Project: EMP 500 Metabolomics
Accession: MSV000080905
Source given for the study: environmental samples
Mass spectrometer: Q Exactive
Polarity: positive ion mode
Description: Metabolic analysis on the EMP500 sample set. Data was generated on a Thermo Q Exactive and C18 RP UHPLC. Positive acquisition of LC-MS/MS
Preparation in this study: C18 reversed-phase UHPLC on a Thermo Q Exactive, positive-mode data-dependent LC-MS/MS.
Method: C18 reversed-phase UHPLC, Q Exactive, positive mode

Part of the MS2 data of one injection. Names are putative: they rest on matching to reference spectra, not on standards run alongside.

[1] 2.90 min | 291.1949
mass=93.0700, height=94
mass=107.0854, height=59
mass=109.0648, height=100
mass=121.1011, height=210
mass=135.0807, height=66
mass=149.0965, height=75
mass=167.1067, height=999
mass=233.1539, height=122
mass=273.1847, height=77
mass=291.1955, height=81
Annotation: Ion formula C18H27O3+; adduct and structure open.
Fragment ions: 93.0700: C7H9+ (loss of C11H18O3) | 107.0854: C8H11+ (loss of C10H16O3) | 109.0648: C7H9O+ (loss of C11H18O2) | 121.1011: C9H13+ (loss of C9H14O3) | 135.0807: C9H11O+ (loss of C9H16O2) | 149.0965: C10H13O+ (loss of C8H14O2) | 167.1067: C10H15O2+ (loss of C8H12O) | 233.1539: C15H21O2+ (loss of C3H6O) | 273.1847: C18H25O2+ (loss of H2O) | 291.1955: C18H27O3+ precursor

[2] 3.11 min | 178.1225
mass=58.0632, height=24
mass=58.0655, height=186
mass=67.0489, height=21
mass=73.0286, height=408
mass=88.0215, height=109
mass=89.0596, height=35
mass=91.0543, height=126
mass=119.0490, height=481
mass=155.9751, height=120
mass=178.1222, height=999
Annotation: Ion formula C11H16NO+; adduct and structure open.
Possible structures for C11H16NO [M]+ (probability): trimethyl(phenacyl)azanium, C[N+](C)(C)CC(=O)c1ccccc1 (0.40) | (2-formylphenyl)methyl-trimethylazanium, C[N+](C)(C)Cc1ccccc1C=O (0.14) | (3-formylphenyl)methyl-trimethylazanium, C[N+](C)(C)Cc1cccc(C=O)c1 (0.10) | (4-formylphenyl)methyl-trimethylazanium, C[N+](C)(C)Cc1ccc(C=O)cc1 (0.03) | other (0.33)
Fragment ions: 58.0655: C3H8N+ (loss of C8H8O) | 91.0543: C7H7+ (loss of C4H9NO) | 119.0490: C8H7O+ (loss of C3H9N) | 178.1222: C11H16NO+ precursor

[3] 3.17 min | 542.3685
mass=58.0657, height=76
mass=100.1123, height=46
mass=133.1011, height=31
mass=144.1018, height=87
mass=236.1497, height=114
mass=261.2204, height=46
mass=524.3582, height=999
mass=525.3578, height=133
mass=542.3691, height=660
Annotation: Ion formula probably C29H52NO8+.
Fragment ions: 58.0657: C3H8N+ | 100.1123: C6H14N+ | 144.1018: C7H14NO2+ | 236.1497: C10H22NO5+ | 261.2204: C18H29O+ | 524.3582: C29H50NO7+ (loss of H2O) | 542.3691: C29H52NO8+ precursor

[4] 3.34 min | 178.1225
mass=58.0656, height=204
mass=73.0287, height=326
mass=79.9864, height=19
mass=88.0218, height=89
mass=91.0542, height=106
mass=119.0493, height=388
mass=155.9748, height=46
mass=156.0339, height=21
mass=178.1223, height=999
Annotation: Ion formula C11H16NO+; adduct and structure open.
Possible structures for C11H16NO [M]+ (probability): trimethyl(phenacyl)azanium, C[N+](C)(C)CC(=O)c1ccccc1 (0.23) | (2-formylphenyl)methyl-trimethylazanium, C[N+](C)(C)Cc1ccccc1C=O (0.14) | (3-formylphenyl)methyl-trimethylazanium, C[N+](C)(C)Cc1cccc(C=O)c1 (0.10) | (4-formylphenyl)methyl-trimethylazanium, C[N+](C)(C)Cc1ccc(C=O)cc1 (0.03) | other (0.50)
Fragment ions: 58.0656: C3H8N+ (loss of C8H8O) | 91.0542: C7H7+ (loss of C4H9NO) | 119.0493: C8H7O+ (loss of C3H9N) | 178.1223: C11H16NO+ precursor

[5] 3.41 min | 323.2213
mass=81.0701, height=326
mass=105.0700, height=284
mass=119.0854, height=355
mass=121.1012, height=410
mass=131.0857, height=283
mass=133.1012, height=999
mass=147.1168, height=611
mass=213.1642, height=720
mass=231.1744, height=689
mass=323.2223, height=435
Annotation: Ion formula C19H31O4+; adduct and structure open.
Fragment ions: 81.0701: C6H9+ | 105.0700: C8H9+ | 119.0854: C9H11+ | 121.1012: C9H13+ | 131.0857: C10H11+ (loss of C9H20O4) | 133.1012: C10H13+ (loss of C9H18O4) | 147.1168: C11H15+ (loss of C8H16O4) | 213.1642: C16H21+ (loss of C3H10O4) | 231.1744: C16H23O+ (loss of C3H8O3) | 323.2223: C19H31O4+ precursor

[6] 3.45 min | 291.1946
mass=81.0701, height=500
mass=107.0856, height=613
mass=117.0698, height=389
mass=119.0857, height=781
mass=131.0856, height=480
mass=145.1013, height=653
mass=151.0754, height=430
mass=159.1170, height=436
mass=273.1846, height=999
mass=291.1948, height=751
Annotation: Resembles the [M+H-2H2O]+ spectrum of FA 18:2;O3 (m/z 293.2111); the precursor differs by -H2. That gives C18H27O3+. Treat the relationship as a lead only.
Fragment ions: 81.0701: C6H9+ | 107.0856: C8H11+ (loss of C10H16O3) | 117.0698: C9H9+ (loss of C9H18O3) | 119.0857: C9H11+ (loss of C9H16O3) | 131.0856: C10H11+ (loss of C8H16O3) | 145.1013: C11H13+ (loss of C7H14O3) | 159.1170: C12H15+ (loss of C6H12O3) | 273.1846: C18H25O2+ (loss of H2O) | 291.1948: C18H27O3+ precursor

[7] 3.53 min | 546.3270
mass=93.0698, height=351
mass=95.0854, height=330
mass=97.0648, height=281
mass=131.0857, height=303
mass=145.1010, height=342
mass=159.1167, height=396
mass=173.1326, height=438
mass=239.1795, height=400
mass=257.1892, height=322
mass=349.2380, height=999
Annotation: C27H48NO10+; most likely C27H44O10 as [M+NH4]+. No structure assigned.
Fragment ions: 93.0698: C7H9+ | 95.0854: C7H11+ | 97.0648: C6H9O+ | 131.0857: C10H11+ | 145.1010: C11H13+ | 159.1167: C12H15+ | 173.1326: C13H17+ | 239.1795: C18H23+ | 257.1892: C18H25O+ | 349.2380: C21H33O4+ (loss of C6H15NO6)

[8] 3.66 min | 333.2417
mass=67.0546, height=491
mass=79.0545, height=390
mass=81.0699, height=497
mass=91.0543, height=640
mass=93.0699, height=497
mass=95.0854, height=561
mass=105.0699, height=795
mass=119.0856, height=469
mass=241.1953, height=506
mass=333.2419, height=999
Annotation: Ion formula C21H33O3+; adduct and structure open.
Fragment ions: 67.0546: C5H7+ | 79.0545: C6H7+ | 81.0699: C6H9+ | 91.0543: C7H7+ | 93.0699: C7H9+ | 95.0854: C7H11+ | 105.0699: C8H9+ | 119.0856: C9H11+ | 241.1953: C18H25+ (loss of C3H8O3) | 333.2419: C21H33O3+ precursor

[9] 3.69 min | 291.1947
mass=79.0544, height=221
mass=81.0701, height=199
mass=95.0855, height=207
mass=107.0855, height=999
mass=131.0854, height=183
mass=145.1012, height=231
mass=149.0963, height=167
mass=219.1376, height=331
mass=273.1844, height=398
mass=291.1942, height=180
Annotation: Level 3: related to the [M+H-H2O]+ ion of FA 18:4+1O, CCC=CCC1C(=O)C=CC1CCCCCCCC(=O)O, with +O (+15.9949 Da). That gives C18H27O3+. Treat the relationship as a lead only.
Fragment ions: 79.0544: C6H7+ | 81.0701: C6H9+ | 95.0855: C7H11+ (loss of C11H16O3) | 107.0855: C8H11+ (loss of C10H16O3) | 131.0854: C10H11+ (loss of C8H16O3) | 145.1012: C11H13+ (loss of C7H14O3) | 149.0963: C10H13O+ (loss of C8H14O2) | 219.1376: C14H19O2+ (loss of C4H8O) | 273.1844: C18H25O2+ (loss of H2O) | 291.1942: C18H27O3+ precursor

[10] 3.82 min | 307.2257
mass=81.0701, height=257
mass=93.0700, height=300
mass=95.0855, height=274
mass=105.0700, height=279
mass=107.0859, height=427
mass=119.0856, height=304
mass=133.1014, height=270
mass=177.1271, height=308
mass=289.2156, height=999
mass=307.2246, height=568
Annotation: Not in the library, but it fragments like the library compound (CC1=C(CCC(C)CC(=O)O)C2(C)CCCC(C)(C)C2C(=O)C1) offset by -14.0157 = -CH2. Formula C19H30O3, [M+H]+. Treat the relationship as a lead only.
Fragment ions: 81.0701: C6H9+ | 93.0700: C7H9+ | 95.0855: C7H11+ | 105.0700: C8H9+ | 107.0859: C8H11+ | 119.0856: C9H11+ (loss of C10H20O3) | 133.1014: C10H13+ (loss of C9H18O3) | 177.1271: C12H17O+ (loss of C7H14O2) | 289.2156: C19H29O2+ (loss of H2O) | 307.2246: C19H31O3+ precursor

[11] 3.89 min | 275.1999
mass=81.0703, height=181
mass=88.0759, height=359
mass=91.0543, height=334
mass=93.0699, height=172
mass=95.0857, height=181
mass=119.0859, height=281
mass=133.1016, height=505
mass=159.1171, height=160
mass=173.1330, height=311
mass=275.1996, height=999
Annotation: Ion formula C18H27O2+; adduct and structure open.
Fragment ions: 81.0703: C6H9+ (loss of C12H18O2) | 91.0543: C7H7+ (loss of C11H20O2) | 93.0699: C7H9+ (loss of C11H18O2) | 95.0857: C7H11+ (loss of C11H16O2) | 119.0859: C9H11+ (loss of C9H16O2) | 133.1016: C10H13+ (loss of C8H14O2) | 159.1171: C12H15+ (loss of C6H12O2) | 173.1330: C13H17+ (loss of C5H10O2) | 275.1996: C18H27O2+ precursor

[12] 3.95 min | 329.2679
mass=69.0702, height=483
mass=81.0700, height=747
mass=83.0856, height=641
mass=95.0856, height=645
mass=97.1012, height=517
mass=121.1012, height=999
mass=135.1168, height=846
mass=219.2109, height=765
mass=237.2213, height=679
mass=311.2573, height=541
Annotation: Ion formula C19H37O4+; adduct and structure open. Class: Glycerolipids.
Fragment ions: 69.0702: C5H9+ | 81.0700: C6H9+ | 83.0856: C6H11+ | 95.0856: C7H11+ | 97.1012: C7H13+ | 121.1012: C9H13+ | 135.1168: C10H15+ (loss of C9H22O4) | 219.2109: C16H27+ (loss of C3H10O4) | 237.2213: C16H29O+ (loss of C3H8O3) | 311.2573: C19H35O3+ (loss of H2O)

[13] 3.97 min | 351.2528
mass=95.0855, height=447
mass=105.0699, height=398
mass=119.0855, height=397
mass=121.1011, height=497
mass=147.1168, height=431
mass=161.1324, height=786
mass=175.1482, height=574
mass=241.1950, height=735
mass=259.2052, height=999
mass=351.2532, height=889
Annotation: Ion formula C21H35O4+; adduct and structure open.
Fragment ions: 95.0855: C7H11+ | 105.0699: C8H9+ | 119.0855: C9H11+ | 121.1011: C9H13+ | 147.1168: C11H15+ | 161.1324: C12H17+ (loss of C9H18O4) | 175.1482: C13H19+ (loss of C8H16O4) | 241.1950: C18H25+ (loss of C3H10O4) | 259.2052: C18H27O+ (loss of C3H8O3) | 351.2532: C21H35O4+ precursor

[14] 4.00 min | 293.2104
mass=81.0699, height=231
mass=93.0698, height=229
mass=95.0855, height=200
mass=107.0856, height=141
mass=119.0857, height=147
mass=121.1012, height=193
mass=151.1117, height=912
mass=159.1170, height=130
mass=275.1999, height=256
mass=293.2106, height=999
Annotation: Ion formula C18H29O3+; adduct and structure open.
Fragment ions: 81.0699: C6H9+ | 93.0698: C7H9+ | 95.0855: C7H11+ (loss of C11H18O3) | 107.0856: C8H11+ (loss of C10H18O3) | 119.0857: C9H11+ (loss of C9H18O3) | 121.1012: C9H13+ (loss of C9H16O3) | 151.1117: C10H15O+ (loss of C8H14O2) | 159.1170: C12H15+ (loss of C6H14O3) | 275.1999: C18H27O2+ (loss of H2O) | 293.2106: C18H29O3+ precursor

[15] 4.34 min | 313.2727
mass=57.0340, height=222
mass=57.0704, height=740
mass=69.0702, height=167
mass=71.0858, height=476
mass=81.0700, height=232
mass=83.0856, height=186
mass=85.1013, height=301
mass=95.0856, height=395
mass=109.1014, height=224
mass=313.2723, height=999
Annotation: Ion formula C19H37O3+; adduct and structure open. Class: Glycerolipids.
Fragment ions: 57.0340: C3H5O+ | 57.0704: C4H9+ | 69.0702: C5H9+ | 71.0858: C5H11+ | 81.0700: C6H9+ | 83.0856: C6H11+ | 85.1013: C6H13+ | 95.0856: C7H11+ | 109.1014: C8H13+ | 313.2723: C19H37O3+ precursor

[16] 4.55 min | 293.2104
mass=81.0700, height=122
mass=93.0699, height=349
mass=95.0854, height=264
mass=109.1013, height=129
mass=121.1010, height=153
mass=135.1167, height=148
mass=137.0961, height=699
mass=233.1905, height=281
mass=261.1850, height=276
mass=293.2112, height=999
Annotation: Ion formula C18H29O3+; adduct and structure open.
Fragment ions: 81.0700: C6H9+ | 93.0699: C7H9+ | 95.0854: C7H11+ (loss of C11H18O3) | 109.1013: C8H13+ (loss of C10H16O3) | 121.1010: C9H13+ (loss of C9H16O3) | 135.1167: C10H15+ (loss of C8H14O3) | 137.0961: C9H13O+ (loss of C9H16O2) | 233.1905: C16H25O+ (loss of C2H4O2) | 261.1850: C17H25O2+ (loss of CH4O) | 293.2112: C18H29O3+ precursor

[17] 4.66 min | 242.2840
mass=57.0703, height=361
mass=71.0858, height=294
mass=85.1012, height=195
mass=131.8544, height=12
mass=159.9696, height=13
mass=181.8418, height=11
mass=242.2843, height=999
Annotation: Ion formula C16H36N+; adduct and structure open. Class: Organonitrogen compounds.
Fragment ions: 57.0703: C4H9+ (loss of C12H27N) | 71.0858: C5H11+ (loss of C11H25N) | 85.1012: C6H13+ (loss of C10H23N) | 242.2843: C16H36N+ precursor

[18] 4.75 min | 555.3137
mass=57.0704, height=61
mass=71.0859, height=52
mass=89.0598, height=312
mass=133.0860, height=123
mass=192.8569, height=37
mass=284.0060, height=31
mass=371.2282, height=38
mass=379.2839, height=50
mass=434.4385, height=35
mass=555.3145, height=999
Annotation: C27H48NaO10+; most likely C27H48O10 as [M+Na]+. No structure assigned. Another ion of the same compound would help confirm this.
Fragment ions: 57.0704: C4H9+ | 71.0859: C5H11+ | 89.0598: C4H9O2+ | 133.0860: C6H13O3+ | 371.2282: C16H35O9+ (loss of C11H13NaO) | 555.3145: C27H48NaO10+ precursor

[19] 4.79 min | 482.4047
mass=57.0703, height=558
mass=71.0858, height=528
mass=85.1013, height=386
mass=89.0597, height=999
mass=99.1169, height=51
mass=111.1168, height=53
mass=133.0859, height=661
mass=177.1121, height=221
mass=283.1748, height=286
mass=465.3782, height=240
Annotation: C25H56NO7+; most likely C25H52O7 as [M+NH4]+. No structure assigned. Class: Organooxygen compounds.
Possible structures for C25H52O7 [M+NH4]+ (probability): CCCCCCCCCCCCCOCCOCCOCCOCCOCCOCCO (0.30) | CC(C)CCCCCCCCCCOCCOCCOCCOCCOCCOCCO (0.11) | other (0.59)
Fragment ions: 57.0703: C4H9+ | 71.0858: C5H11+ | 85.1013: C6H13+ | 99.1169: C7H15+ | 111.1168: C8H15+ | 283.1748: C12H27O7+ (loss of C13H29N) | 465.3782: C25H53O7+ (loss of NH3)

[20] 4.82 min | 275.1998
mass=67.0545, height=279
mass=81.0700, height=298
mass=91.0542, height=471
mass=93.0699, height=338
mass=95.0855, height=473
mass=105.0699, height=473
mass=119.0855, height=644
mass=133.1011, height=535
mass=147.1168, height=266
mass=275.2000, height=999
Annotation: Ion formula C18H27O2+; adduct and structure open. Class: Fatty Acyls.
Fragment ions: 67.0545: C5H7+ | 81.0700: C6H9+ (loss of C12H18O2) | 91.0542: C7H7+ (loss of C11H20O2) | 93.0699: C7H9+ (loss of C11H18O2) | 95.0855: C7H11+ (loss of C11H16O2) | 105.0699: C8H9+ (loss of C10H18O2) | 119.0855: C9H11+ (loss of C9H16O2) | 133.1011: C10H13+ (loss of C8H14O2) | 147.1168: C11H15+ (loss of C7H12O2) | 275.2000: C18H27O2+ precursor

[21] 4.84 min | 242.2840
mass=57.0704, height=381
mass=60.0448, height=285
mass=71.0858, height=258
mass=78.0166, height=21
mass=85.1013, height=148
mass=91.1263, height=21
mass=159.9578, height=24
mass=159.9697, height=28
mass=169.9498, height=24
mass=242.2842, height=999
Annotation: Ion formula C16H36N+; adduct and structure open. Class: Organonitrogen compounds.
Fragment ions: 57.0704: C4H9+ (loss of C12H27N) | 71.0858: C5H11+ (loss of C11H25N) | 85.1013: C6H13+ (loss of C10H23N) | 242.2842: C16H36N+ precursor

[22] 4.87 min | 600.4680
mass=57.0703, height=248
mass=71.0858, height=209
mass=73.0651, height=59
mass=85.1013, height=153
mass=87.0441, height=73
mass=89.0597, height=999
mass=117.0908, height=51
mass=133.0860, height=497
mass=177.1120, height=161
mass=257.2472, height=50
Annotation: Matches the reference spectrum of Polidocanol. Formula C30H62O10, ion [M+NH4]+, structure CCCCCCCCCCCCOCCOCCOCCOCCOCCOCCOCCOCCOCCO. The spectrum does not place double bonds or branches. Compound class: Organooxygen compounds.
Fragment ions: 57.0703: C4H9+ | 71.0858: C5H11+ | 73.0651: C4H9O+ | 85.1013: C6H13+ | 89.0597: C4H9O2+ | 117.0908: C6H13O2+ | 133.0860: C6H13O3+ | 177.1120: C8H17O4+ | 257.2472: C16H33O2+

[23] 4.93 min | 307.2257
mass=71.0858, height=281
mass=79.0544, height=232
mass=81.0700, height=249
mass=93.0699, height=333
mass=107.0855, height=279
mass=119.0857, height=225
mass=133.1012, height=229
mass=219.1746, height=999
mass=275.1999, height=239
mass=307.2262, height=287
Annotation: Ion formula C19H31O3+; adduct and structure open.
Fragment ions: 71.0858: C5H11+ | 79.0544: C6H7+ | 81.0700: C6H9+ | 93.0699: C7H9+ | 107.0855: C8H11+ | 119.0857: C9H11+ (loss of C10H20O3) | 133.1012: C10H13+ (loss of C9H18O3) | 219.1746: C15H23O+ (loss of C4H8O2) | 275.1999: C18H27O2+ (loss of CH4O) | 307.2262: C19H31O3+ precursor

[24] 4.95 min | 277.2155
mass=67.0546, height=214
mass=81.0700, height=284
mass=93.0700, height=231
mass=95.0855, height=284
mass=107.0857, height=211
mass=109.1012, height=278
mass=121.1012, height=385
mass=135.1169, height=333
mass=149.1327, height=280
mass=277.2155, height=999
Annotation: Ion formula C18H29O2+; adduct and structure open. Class: Fatty Acyls.
Fragment ions: 67.0546: C5H7+ | 81.0700: C6H9+ (loss of C12H20O2) | 93.0700: C7H9+ (loss of C11H20O2) | 95.0855: C7H11+ (loss of C11H18O2) | 107.0857: C8H11+ (loss of C10H18O2) | 109.1012: C8H13+ (loss of C10H16O2) | 121.1012: C9H13+ (loss of C9H16O2) | 135.1169: C10H15+ (loss of C8H14O2) | 149.1327: C11H17+ (loss of C7H12O2) | 277.2155: C18H29O2+ precursor

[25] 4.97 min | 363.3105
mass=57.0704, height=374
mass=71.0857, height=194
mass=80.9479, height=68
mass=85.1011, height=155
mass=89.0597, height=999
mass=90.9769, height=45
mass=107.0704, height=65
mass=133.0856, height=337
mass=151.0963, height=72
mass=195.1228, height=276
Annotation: [M+H]+ of C20H42O5. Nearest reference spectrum 3,6,9,12-Tetraoxatetracosan-1-ol, C(CCCCC)CCCCCCOCCOCCOCCOCCO; the fit is partial, so an isomer is as likely. Branching and double-bond position are not determined by this spectrum.
Fragment ions: 57.0704: C4H9+ | 71.0857: C5H11+ | 85.1011: C6H13+ | 107.0704: C4H11O3+ | 151.0963: C6H15O4+ | 195.1228: C8H19O5+ (loss of C12H24)

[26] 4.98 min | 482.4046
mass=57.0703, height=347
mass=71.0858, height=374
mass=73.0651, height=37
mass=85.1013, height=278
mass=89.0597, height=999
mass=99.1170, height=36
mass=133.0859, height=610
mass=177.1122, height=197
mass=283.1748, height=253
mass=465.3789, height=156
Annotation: C25H56NO7+; most likely C25H52O7 as [M+NH4]+. No structure assigned.
Possible structures for C25H52O7 [M+NH4]+ (probability): CCCCCCCCCCCCCOCCOCCOCCOCCOCCOCCO (0.30) | CC(C)CCCCCCCCCCOCCOCCOCCOCCOCCOCCO (0.11) | other (0.59)
Fragment ions: 57.0703: C4H9+ | 71.0858: C5H11+ | 85.1013: C6H13+ | 283.1748: C12H27O7+ (loss of C13H29N) | 465.3789: C25H53O7+ (loss of NH3)

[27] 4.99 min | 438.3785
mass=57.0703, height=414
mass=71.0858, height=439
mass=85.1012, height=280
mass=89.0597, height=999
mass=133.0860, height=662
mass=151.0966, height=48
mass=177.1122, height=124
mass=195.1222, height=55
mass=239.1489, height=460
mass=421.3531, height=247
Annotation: C23H52NO6+; most likely C23H48O6 as [M+NH4]+. No structure assigned. Class: Organooxygen compounds.
Possible structures for C23H48O6 [M+NH4]+ (probability): 2-[2-[2-[2-(2-tridecoxyethoxy)ethoxy]ethoxy]ethoxy]ethanol, CCCCCCCCCCCCCOCCOCCOCCOCCOCCO (0.30) | other (0.70)
Fragment ions: 57.0703: C4H9+ | 71.0858: C5H11+ | 85.1012: C6H13+ | 151.0966: C6H15O4+ | 195.1222: C8H19O5+ | 239.1489: C10H23O6+ (loss of C13H29N) | 421.3531: C23H49O6+ (loss of NH3)

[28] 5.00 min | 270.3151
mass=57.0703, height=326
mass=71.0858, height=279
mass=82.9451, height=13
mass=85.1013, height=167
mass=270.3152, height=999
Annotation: Ion formula C18H40N+; adduct and structure open. Class: Organonitrogen compounds.
Fragment ions: 57.0703: C4H9+ | 71.0858: C5H11+ (loss of C13H29N) | 85.1013: C6H13+ (loss of C12H27N) | 270.3152: C18H40N+ precursor

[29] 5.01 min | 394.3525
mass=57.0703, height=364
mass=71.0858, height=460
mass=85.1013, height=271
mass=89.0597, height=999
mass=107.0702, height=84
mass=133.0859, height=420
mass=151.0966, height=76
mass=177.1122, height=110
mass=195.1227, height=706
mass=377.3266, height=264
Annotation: C21H48NO5+; most likely C21H44O5 as [M+NH4]+. No structure assigned. Class: Organooxygen compounds.
Possible structures for C21H44O5 [M+NH4]+ (probability): 2-[2-[2-(2-tridecoxyethoxy)ethoxy]ethoxy]ethanol, CCCCCCCCCCCCCOCCOCCOCCOCCO (0.30) | 2-[2-[2-[2-(11-methyldodecoxy)ethoxy]ethoxy]ethoxy]ethanol, CC(C)CCCCCCCCCCOCCOCCOCCOCCO (0.05) | other (0.65)
Fragment ions: 57.0703: C4H9+ | 71.0858: C5H11+ | 85.1013: C6H13+ | 107.0702: C4H11O3+ | 151.0966: C6H15O4+ | 195.1227: C8H19O5+ (loss of C13H29N) | 377.3266: C21H45O5+ (loss of NH3)

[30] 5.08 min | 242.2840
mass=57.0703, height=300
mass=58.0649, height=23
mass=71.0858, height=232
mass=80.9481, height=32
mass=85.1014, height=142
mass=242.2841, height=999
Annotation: Ion formula C16H36N+; adduct and structure open. Class: Organonitrogen compounds.
Fragment ions: 57.0703: C4H9+ (loss of C12H27N) | 58.0649: C3H8N+ (loss of C13H28) | 71.0858: C5H11+ (loss of C11H25N) | 85.1014: C6H13+ (loss of C10H23N) | 242.2841: C16H36N+ precursor
